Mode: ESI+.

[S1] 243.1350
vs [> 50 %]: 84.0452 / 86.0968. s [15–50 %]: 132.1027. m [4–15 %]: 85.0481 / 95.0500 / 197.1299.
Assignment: Ion formula C11H19N2O4+; adduct and structure open. Class: Carboxylic acids and derivatives. Estimated probability 1.00. tR 2.6 min.
Assigned peaks: 197.1299: C10H17N2O2+ (loss of CH2O2); 132.1027: C6H14NO2+; 95.0500: C6H7O+; 86.0968: C5H12N+; 84.0452: C4H6NO+

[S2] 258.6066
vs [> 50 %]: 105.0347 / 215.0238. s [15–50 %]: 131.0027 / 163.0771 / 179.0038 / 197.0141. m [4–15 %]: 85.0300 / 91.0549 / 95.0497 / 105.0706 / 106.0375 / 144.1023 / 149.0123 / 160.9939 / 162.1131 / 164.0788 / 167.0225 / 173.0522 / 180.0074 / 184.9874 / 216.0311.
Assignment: No confident match or formula. tR 4.6 min.

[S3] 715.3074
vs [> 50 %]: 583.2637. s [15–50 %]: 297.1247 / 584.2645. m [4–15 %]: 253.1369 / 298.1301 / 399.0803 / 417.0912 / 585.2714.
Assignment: Ion C38H43N4O10+, likely [M+H]+ of C38H42N4O10; structure open. Class: Tetrapyrroles and derivatives. Estimated probability 0.95. tR 5.0 min.
Assigned peaks: 417.0912: C19H17N2O9+

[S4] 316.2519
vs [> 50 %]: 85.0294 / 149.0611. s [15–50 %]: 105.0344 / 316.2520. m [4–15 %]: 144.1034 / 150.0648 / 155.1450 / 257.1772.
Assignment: Ion formula C17H34NO4+; adduct and structure open. Class: Fatty Acyls. Estimated probability 1.00. tR 5.0 min.
Assigned peaks: 316.2520: precursor; 257.1772: C14H25O4+ (loss of C3H9N); 155.1450: C10H19O+; 149.0611: C9H9O2+; 144.1034: C7H14NO2+; 105.0344: C7H5O+; 85.0294: C4H5O2+

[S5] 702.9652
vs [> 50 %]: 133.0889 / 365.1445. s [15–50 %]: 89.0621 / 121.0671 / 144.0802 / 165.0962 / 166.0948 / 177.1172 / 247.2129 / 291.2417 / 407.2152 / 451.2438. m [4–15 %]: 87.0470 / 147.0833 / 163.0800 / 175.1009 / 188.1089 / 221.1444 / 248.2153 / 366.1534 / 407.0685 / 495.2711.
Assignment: C19H22BrFKN2O18+ fits the precursor and fragments; [M+K]+ of C19H22BrFN2O18. Structure not assigned. tR 7.0 min.
Assigned peaks: 147.0833: C7H12FO2+; 144.0802: C10H10N+; 121.0671: C5H10FO2+

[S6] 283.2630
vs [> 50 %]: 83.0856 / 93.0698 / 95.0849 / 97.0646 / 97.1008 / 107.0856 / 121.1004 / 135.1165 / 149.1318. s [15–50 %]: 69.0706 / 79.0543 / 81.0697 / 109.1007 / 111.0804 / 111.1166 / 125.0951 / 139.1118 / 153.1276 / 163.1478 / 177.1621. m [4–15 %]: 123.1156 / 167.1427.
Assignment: Ion formula C18H35O2+; adduct and structure open. Class: Fatty Acyls. Estimated probability 1.00. tR 7.2 min.
Assigned peaks: 167.1427: C11H19O+; 153.1276: C10H17O+; 149.1318: C11H17+; 139.1118: C9H15O+; 135.1165: C10H15+; 125.0951: C8H13O+; 123.1156: C9H15+; 121.1004: C9H13+; 111.1166: C8H15+; 111.0804: C7H11O+; 109.1007: C8H13+; 107.0856: C8H11+; 97.1008: C7H13+; 97.0646: C6H9O+; 95.0849: C7H11+; 93.0698: C7H9+; 83.0856: C6H11+; 81.0697: C6H9+; 79.0543: C6H7+; 69.0706: C5H9+

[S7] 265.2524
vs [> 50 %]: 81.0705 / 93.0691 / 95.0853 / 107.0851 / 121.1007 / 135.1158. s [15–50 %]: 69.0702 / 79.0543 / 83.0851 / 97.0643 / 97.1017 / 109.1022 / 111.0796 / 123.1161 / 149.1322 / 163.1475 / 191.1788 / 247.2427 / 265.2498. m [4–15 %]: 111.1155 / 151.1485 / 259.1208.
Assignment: Ion formula C18H33O+; adduct and structure open. Estimated probability 1.00. tR 7.2 min.
Assigned peaks: 247.2427: C18H31+ (loss of H2O); 191.1788: C14H23+ (loss of C4H10O); 163.1475: C12H19+; 151.1485: C11H19+; 149.1322: C11H17+; 135.1158: C10H15+; 123.1161: C9H15+; 121.1007: C9H13+; 111.1155: C8H15+; 111.0796: C7H11O+; 109.1022: C8H13+; 107.0851: C8H11+; 97.1017: C7H13+; 97.0643: C6H9O+; 95.0853: C7H11+; 93.0691: C7H9+; 83.0851: C6H11+; 81.0705: C6H9+; 79.0543: C6H7+; 69.0702: C5H9+

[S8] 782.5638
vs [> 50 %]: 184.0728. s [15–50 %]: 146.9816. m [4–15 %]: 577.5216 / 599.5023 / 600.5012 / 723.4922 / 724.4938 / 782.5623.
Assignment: Ion formula C42H82NNaO8P+; adduct and structure open. Class: Glycerophospholipids. Estimated probability 0.97. tR 8.7 min.
Assigned peaks: 782.5623: precursor; 723.4922: C39H73NaO8P+ (loss of C3H9N); 600.5012: C36H67NNaO4+; 146.9816: C2H5NaO4P+

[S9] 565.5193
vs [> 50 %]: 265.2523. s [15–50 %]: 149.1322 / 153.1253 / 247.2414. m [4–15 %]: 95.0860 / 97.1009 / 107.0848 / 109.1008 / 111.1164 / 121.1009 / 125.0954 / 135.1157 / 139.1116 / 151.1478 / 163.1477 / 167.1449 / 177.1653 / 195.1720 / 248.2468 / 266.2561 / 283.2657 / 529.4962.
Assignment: Ion formula C36H69O4+; adduct and structure open. Class: Fatty Acyls. Estimated probability 1.00. tR 11.9 min.
Assigned peaks: 529.4962: C36H65O2+ (loss of 2 H2O); 283.2657: C18H35O2+; 265.2523: C18H33O+; 247.2414: C18H31+; 177.1653: C13H21+; 167.1449: C11H19O+; 163.1477: C12H19+; 151.1478: C11H19+; 149.1322: C11H17+; 139.1116: C9H15O+; 135.1157: C10H15+; 125.0954: C8H13O+; 121.1009: C9H13+; 111.1164: C8H15+; 109.1008: C8H13+; 107.0848: C8H11+; 97.1009: C7H13+; 95.0860: C7H11+

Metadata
Species: Homo sapiens
Instrument: maXis
Preparation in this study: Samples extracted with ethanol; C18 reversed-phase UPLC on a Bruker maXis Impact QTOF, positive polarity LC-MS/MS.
Clinical group: healthy late preterm infant
Method: C18 RP-UPLC maXis Impact positive mode
Material: feces
MassIVE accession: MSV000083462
